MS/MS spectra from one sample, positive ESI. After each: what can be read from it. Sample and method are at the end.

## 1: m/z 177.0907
**+++ [20-100%]** 121.065 [C8H9O+]	131.085 [C10H11+]	177.090 [C11H13O2+ (precursor)]
**++ [5-20%]** 91.054 [C7H7+]	105.070 [C8H9+]	117.070 [C9H9+]	133.101 [C10H13+]	141.018	145.028	149.060 [C9H9O2+]	159.117
**+ [0-5%]** 85.028	93.070	95.013	107.085	119.085	121.101	129.070	132.093	149.096 [C10H13O+]	159.080 [C11H11O+]
Result: Ion formula C11H13O2+; adduct and structure open. tR 10.7 min.

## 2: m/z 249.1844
**+++ [20-100%]** 71.085 [C5H11+]	99.080 [C6H11O+]	133.101 [C10H13+]	135.080 [C9H11O+]	147.116 [C11H15+]	151.112 [C10H15O+]	165.127 [C11H17O+]	189.164 [C14H21+]	231.103	231.174 [C16H23O+]	249.184 [C16H25O2+ (precursor)]
**++ [5-20%]** 55.054 [C4H7+]	93.070 [C7H9+]	97.101 [C7H13+]	107.085 [C8H11+]	147.079	161.096 [C11H13O+]	175.112 [C12H15O+]	189.090	203.106	231.135	245.070
Result: Ion formula C16H25O2+; adduct and structure open. tR 11.1 min.

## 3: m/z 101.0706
**+++ [20-100%]** 56.050 [C3H6N+]	84.044 [C4H6NO+]
**++ [5-20%]** 55.055	83.085
**+ [0-5%]** 59.049 [C3H7O+]	60.045
Result: Ion formula C4H9N2O+; adduct and structure open. tR 11.1 min.

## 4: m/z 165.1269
**+++ [20-100%]** 119.085 [C9H11+]	121.101 [C9H13+]	147.117 [C11H15+]	165.127 [C11H17O+ (precursor)]
**++ [5-20%]** 67.054 [C5H7+]	79.054 [C6H7+]	81.070 [C6H9+]	91.054 [C7H7+]	93.070 [C7H9+]	95.085 [C7H11+]	97.065 [C6H9O+]	105.070 [C8H9+]	107.085 [C8H11+]	109.065 [C7H9O+]	123.080 [C8H11O+]	137.096 [C9H13O+]
**+ [0-5%]** 57.034 [C3H5O+]	83.049 [C5H7O+]	109.101 [C8H13+]	123.117 [C9H15+]	137.060	147.080
Result: Ion formula C11H17O+; adduct and structure open. Likely class: Organooxygen compounds. May be an in-source fragment of scan 2. tR 11.0 min.

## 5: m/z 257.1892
**+++ [20-100%]** 159.117 [C12H15+]	239.179 [C18H23+]	257.190 [C18H25O+ (precursor)]
**++ [5-20%]** 81.070 [C6H9+]	97.065 [C6H9O+]	157.101 [C12H13+]	161.132 [C12H17+]	197.132 [C15H17+]	199.148 [C15H19+]
**+ [0-5%]** 95.086 [C7H11+]	105.070 [C8H9+]	117.070 [C9H9+]	119.085 [C9H11+]	141.069 [C11H9+]	143.085 [C11H11+]	147.117 [C11H15+]	183.116 [C14H15+]	185.132 [C14H17+]	201.127 [C14H17O+]	211.149 [C16H19+]	221.153	229.194 [C17H25+]
Result: Ion formula C18H25O+; adduct and structure open. tR 10.8 min.
Structure candidates, most likely first: CC12CCC3=C4CCCCC4(O)CCC3C1CCC2=O as [M+H-H2O]+: 9% | CC12CCC3=C4CCCC=C4CCC3C1CCC2=O as [M+H]+: 6% | 19-Nordehydroepiandrosterone, CC12CCC3C4CCC(O)CC4=CCC3C1CCC2=O as [M+H-H2O]+: 5% | none of these: 80%

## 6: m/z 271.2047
**+++ [20-100%]** 253.195 [C19H25+]	271.205 [C19H27O+ (precursor)]
**++ [5-20%]** 130.050	147.076	161.096 [C11H13O+]	177.127 [C12H17O+]
**+ [0-5%]** 81.070 [C6H9+]	95.085 [C7H11+]	121.101 [C9H13+]	123.080 [C8H11O+]	125.096 [C8H13O+]	129.065	145.101 [C11H13+]	147.117 [C11H15+]	157.101 [C12H13+]	159.117 [C12H15+]	163.112 [C11H15O+]	171.116 [C13H15+]	175.111 [C12H15O+]	189.127 [C13H17O+]	211.130	253.142
Result: Ion formula C19H27O+; adduct and structure open. Likely class: Steroids and steroid derivatives. tR 10.9 min.

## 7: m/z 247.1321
**+++ [20-100%]** 151.075 [C9H11O2+]	203.106 [C13H15O2+]	229.122 [C15H17O2+]	247.132 [C15H19O3+ (precursor)]
**++ [5-20%]** 81.070 [C6H9+]	130.065	187.111 [C13H15O+]	189.091 [C12H13O2+]	191.106 [C12H15O2+]	201.127 [C14H17O+]	205.122 [C13H17O2+]
**+ [0-5%]** 97.065	109.065 [C7H9O+]	135.080	165.054 [C9H9O3+]	172.074	177.091	191.070	205.086	211.111	214.098	219.137 [C14H19O2+]
Result: Ion formula C15H19O3+; adduct and structure open. tR 11.0 min.
Structure candidates for C15H20O4 [M+H-H2O]+, most likely first: Gamma-CEHC, Cc1c(O)cc2c(c1C)OC(C)(CCC(=O)O)CC2: 30% | Cc1cc2c(c(C)c1O)CCC(C)(CCC(=O)O)O2: 6% | Cc1cc(O)c(C)c2c1OC(C)(CCC(=O)O)CC2: 4% | none of these: 60%

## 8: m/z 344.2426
**+++ [20-100%]** 85.028 [C4H5O2+]	344.242 [C18H34NO5+ (precursor)]
**++ [5-20%]** 60.081 [C3H10N+]	123.117 [C9H15+]	147.117 [C11H15+]	165.127 [C11H17O+]	267.158 [C15H23O4+]	303.195
**+ [0-5%]** 69.070 [C5H9+]	81.070 [C6H9+]	107.085 [C8H11+]	121.101 [C9H13+]	126.022	134.105	137.133 [C10H17+]	144.102 [C7H14NO2+]	151.111 [C10H15O+]	157.049 [C7H9O4+]	168.101 [C9H14NO2+]	191.107	201.147 [C11H21O3+]	257.189
Result: CAR 11:1;O, C18H33NO5, [M+H]+; acylcarnitine by its class-specific fragments. tR 10.8 min.

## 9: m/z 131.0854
**+++ [20-100%]** 91.054 [C7H7+]	131.085 [C10H11+ (precursor)]
**++ [5-20%]** 103.054 [C8H7+]	116.062 [C9H8+•]	129.070
**+ [0-5%]** 53.039	59.049	71.929	85.048	86.023	88.075	107.950	115.054 [C9H7+]	117.045	118.869	125.961
Result: Ion formula C10H11+; adduct and structure open. tR 10.9 min.

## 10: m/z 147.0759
**+++ [20-100%]** 84.044 [C4H6NO+]	130.050 [C5H8NO3+]
**++ [5-20%]** 91.054	101.071 [C4H9N2O+]	105.070	119.085	147.079
**+ [0-5%]** 102.055 [C4H8NO2+]	119.049	123.964	124.015
Result: C5H10N2O3, seen as [M+H]+. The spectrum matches Glutamine, NC(=O)CCC(N)C(=O)O (MSI level 2). tR 11.1 min.

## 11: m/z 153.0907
**+++ [20-100%]** 93.070 [C7H9+]	95.085 [C7H11+]	107.085 [C8H11+]	135.080 [C9H11O+]	135.117	153.091 [C9H13O2+ (precursor)]
**++ [5-20%]** 69.070 [C5H9+]	79.054 [C6H7+]	81.070 [C6H9+]	83.049 [C5H7O+]	97.065 [C6H9O+]	109.065 [C7H9O+]	109.101 [C8H13+]	111.080 [C7H11O+]	125.096 [C8H13O+]
**+ [0-5%]** 55.018	55.054	57.034	67.054 [C5H7+]	71.049	91.054 [C7H7+]	127.075
Result: Ion formula C9H13O2+; adduct and structure open. tR 11.0 min.

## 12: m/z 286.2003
**+++ [20-100%]** 85.028 [C4H5O2+]	227.127 [C12H19O4+]	286.201 [C15H28NO4+ (precursor)]
**++ [5-20%]** 60.081 [C3H10N+]	125.096 [C8H13O+]
**+ [0-5%]** 97.101 [C7H13+]	143.106	144.102	154.050
Result: Ion formula C15H28NO4+; adduct and structure open. tR 10.9 min.

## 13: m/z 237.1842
**+++ [20-100%]** 95.085 [C7H11+]	109.101 [C8H13+]	121.101 [C9H13+]	123.117 [C9H15+]	237.184 [C15H25O2+ (precursor)]
**++ [5-20%]** 81.070 [C6H9+]	83.085 [C6H11+]	93.070 [C7H9+]	97.101 [C7H13+]	107.085 [C8H11+]	135.117 [C10H15+]	137.132 [C10H17+]	159.116 [C12H15+]	163.111 [C11H15O+]	173.132 [C13H17+]	177.127 [C12H17O+]	177.163 [C13H21+]	181.121 [C11H17O2+]	191.143 [C13H19O+]	201.128	219.137	219.173 [C15H23O+]
Result: Ion formula C15H25O2+; adduct and structure open. tR 11.0 min.

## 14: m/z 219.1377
**+++ [20-100%]** 159.116 [C12H15+]	173.132 [C13H17+]	201.127 [C14H17O+]	219.137 [C14H19O2+ (precursor)]
**++ [5-20%]** 81.070 [C6H9+]	95.085 [C7H11+]	105.070 [C8H9+]	119.085 [C9H11+]	131.085 [C10H11+]	135.080 [C9H11O+]	145.101 [C11H13+]	157.101 [C12H13+]	159.080 [C11H11O+]	161.132 [C12H17+]	163.075 [C10H11O2+]	173.096 [C12H13O+]	177.090 [C11H13O2+]	183.116 [C14H15+]	191.107 [C12H15O2+]	191.142 [C13H19O+]	201.091	201.164
Result: Ion formula C14H19O2+; adduct and structure open. tR 11.1 min.

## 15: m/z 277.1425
**+++ [20-100%]** 241.122 [C16H17O2+]	259.132 [C16H19O3+]	277.142 [C16H21O4+ (precursor)]
**++ [5-20%]** 81.070 [C6H9+]	105.070 [C8H9+]	123.080 [C8H11O+]	132.011	133.102 [C10H13+]	135.116 [C10H15+]	137.060 [C8H9O2+]	159.116 [C12H15+]	195.117 [C15H15+]	199.112 [C14H15O+]	213.127 [C15H17O+]	223.111 [C16H15O+]	231.115	231.137 [C15H19O2+]	249.068	259.098	259.103
**+ [0-5%]** 161.132 [C12H17+]	173.133 [C13H17+]
Result: Ion formula C16H21O4+; adduct and structure open. tR 10.9 min.

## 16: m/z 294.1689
**+++ [20-100%]** 85.028 [C4H5O2+]	120.081 [C8H10N+]	133.065 [C9H9O+]	235.096 [C13H15O4+]	294.169 [C16H24NO4+ (precursor)]
**++ [5-20%]** 60.081 [C3H10N+]	151.075 [C9H11O2+]	166.086 [C9H12NO2+]	230.117 [C14H16NO2+]	248.127 [C14H18NO3+]
**+ [0-5%]** 101.060 [C5H9O2+]	111.044	129.054	144.102	147.065	197.081	198.084	276.124
Result: Ion formula C16H24NO4+; adduct and structure open. tR 10.8 min.

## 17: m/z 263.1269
**+++ [20-100%]** 203.106 [C13H15O2+]	217.121 [C14H17O2+]	245.116 [C15H17O3+]	263.127 [C15H19O4+ (precursor)]
**++ [5-20%]** 189.090 [C12H13O2+]	189.164	227.106 [C15H15O2+]	245.080	245.153	249.086
**+ [0-5%]** 81.033 [C5H5O+]	81.070 [C6H9+]	119.085	133.100 [C10H13+]	151.075 [C9H11O2+]	157.101	165.054	175.074	183.039	203.070	217.086	245.188
Result: Ion formula C15H19O4+; adduct and structure open. tR 11.1 min.

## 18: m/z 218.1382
**+++ [20-100%]** 76.039 [C2H6NO2+]	97.101 [C7H13+]	125.096 [C8H13O+]	200.128 [C10H18NO3+]
**++ [5-20%]** 55.055 [C4H7+]	83.085 [C6H11+]
**+ [0-5%]** 55.018	67.054 [C5H7+]	79.054	81.070	107.085 [C8H11+]	117.070 [C9H9+]	141.018	154.122	176.055
Result: Ion formula C10H20NO4+; adduct and structure open. tR 10.9 min.

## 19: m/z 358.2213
**+++ [20-100%]** 85.028 [C4H5O2+]	358.221 [C18H32NO6+ (precursor)]
**++ [5-20%]** 60.081 [C3H10N+]	67.054 [C5H7+]	95.085 [C7H11+]	109.101 [C8H13+]	137.096 [C9H13O+]	155.106 [C9H15O2+]	177.054 [C10H9O3+]	236.164 [C14H22NO2+]	239.127 [C13H19O4+]
**+ [0-5%]** 119.085 [C9H11+]	126.091 [C7H12NO+]	144.102 [C7H14NO2+]	145.028 [C9H5O2+]	161.132 [C12H17+]	182.080 [C9H12NO3+]	215.128	237.148 [C14H21O3+]	253.142 [C14H21O4+]	257.137	299.148
Result: CAR 11:2;O2, C18H31NO6, [M+H]+; acylcarnitine by its class-specific fragments. tR 10.9 min.

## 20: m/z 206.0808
**+++ [20-100%]** 118.065 [C8H8N+ from *c1c[nH]c2ccccc12]	130.065 [C9H8N+ indolylmethyl (quinolinium)]	146.060 [C9H8NO+]	160.075 [C10H10NO+]	188.070 [C11H10NO2+]	206.081 [C11H12NO3+ (precursor)]
**++ [5-20%]** 144.081 [C10H10N+]	170.060 [C11H8NO+]
**+ [0-5%]** 116.053	131.073	132.081 [C9H10N+ from *Cc1c[nH]c2ccccc12]	160.120	164.079
Result: Putatively Indolelactic acid (C11H11NO3, [M+H]+): O=C(O)C(O)Cc1c[nH]c2ccccc12. tR 10.7 min.

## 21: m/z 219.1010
**+++ [20-100%]** 163.075 [C10H11O2+]	173.096 [C12H13O+]	191.106 [C12H15O2+]	219.101 [C13H15O3+ (precursor)]
**++ [5-20%]** 145.101 [C11H13+]	155.085 [C12H11+]
**+ [0-5%]** 107.049	117.069 [C9H9+]	131.085	146.072	159.117	201.091	201.128
Result: Ion formula C13H15O3+; adduct and structure open. tR 10.8 min.

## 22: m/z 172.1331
**+++ [20-100%]** 137.096 [C9H13O+]	154.122 [C9H16NO+]	172.133 [C9H18NO2+ (precursor)]
**++ [5-20%]** 72.044	89.071	119.086 [C9H11+]	130.967	148.978	155.107 [C9H15O2+]
**+ [0-5%]** 55.018 [C3H3O+]	55.054	69.070	73.048	90.074	92.081	95.085 [C7H11+]	107.950	126.091	126.100	140.048	144.089
Result: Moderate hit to gabapentin, NCC1(CC(=O)O)CCCCC1; C9H17NO2 as [M+H]+. The formula is firmer than the structure. tR 10.7 min.

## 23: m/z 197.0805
**+++ [20-100%]** 197.081 [C10H13O4+ (precursor)]
**++ [5-20%]** 134.096	137.060 [C8H9O2+]	151.075 [C9H11O2+]	154.062 [C8H10O3+•]	169.086 [C9H13O3+]	182.057 [C9H10O4+•]
**+ [0-5%]** 81.070	84.081	95.049	95.085 [C7H11+]	109.065 [C7H9O+]	111.044	121.064	123.080 [C8H11O+]	130.086	136.052	141.066	149.060	164.047	179.070 [C10H11O3+]	179.105
Result: Likely formula C10H12O4 ([M+H]+, ion C10H13O4+). tR 10.6 min.
Structure candidates for C10H12O4 [M+H]+, most likely first: 2,6-dimethoxy-3,5-dimethylcyclohexa-2,5-diene-1,4-dione, COC1=C(C)C(=O)C(C)=C(OC)C1=O: 7% | Aurantiogliocladin, COC1=C(OC)C(=O)C(C)=C(C)C1=O: 5% | 4,5-dimethoxy-3,6-dimethylcyclohexa-3,5-diene-1,2-dione, COC1=C(C)C(=O)C(=O)C(C)=C1OC: 4% | none of these: 84%

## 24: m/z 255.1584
**+++ [20-100%]** 163.075	191.143 [C13H19O+]	219.137 [C14H19O2+]	237.148 [C14H21O3+]
**++ [5-20%]** 57.070 [C4H9+]	81.070 [C6H9+]	93.070 [C7H9+]	95.086 [C7H11+]	99.080 [C6H11O+]	109.101 [C8H13+]	121.101 [C9H13+]	131.085 [C10H11+]	133.101 [C10H13+]	135.080 [C9H11O+]	147.117 [C11H15+]	159.117 [C12H15+]	167.143 [C11H19O+]	173.132 [C13H17+]	195.137 [C12H19O2+]	201.128 [C14H17O+]	209.154 [C13H21O2+]	255.158 [C14H23O4+ (precursor)]
Result: Ion formula C14H23O4+; adduct and structure open. tR 11.0 min.

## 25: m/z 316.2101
**+++ [20-100%]** 155.106 [C9H15O2+]	293.069	316.211 [C16H30NO5+ (precursor)]
**++ [5-20%]** 60.081 [C3H10N+]	85.028 [C4H5O2+]	257.138 [C13H21O5+]	275.058
**+ [0-5%]** 81.070 [C6H9+]	85.101 [C6H13+]	95.085 [C7H11+]	99.080 [C6H11O+]	109.101 [C8H13+]	119.085	127.111 [C8H15O+]	137.096 [C9H13O+]	144.101 [C7H14NO2+]	173.117 [C9H17O3+]	193.054	215.070	298.109	298.154	311.080
Result: acylcarnitine; CAR 9:1;O; C16H29NO5; [M+H]+. tR 10.9 min.

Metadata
Organism or sample type: Homo sapiens
Treatment: smokers
Material: urine
Method: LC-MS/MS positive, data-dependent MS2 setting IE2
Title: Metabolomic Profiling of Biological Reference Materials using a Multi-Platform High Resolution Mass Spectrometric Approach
Keywords: Metabolomics, Biofluid
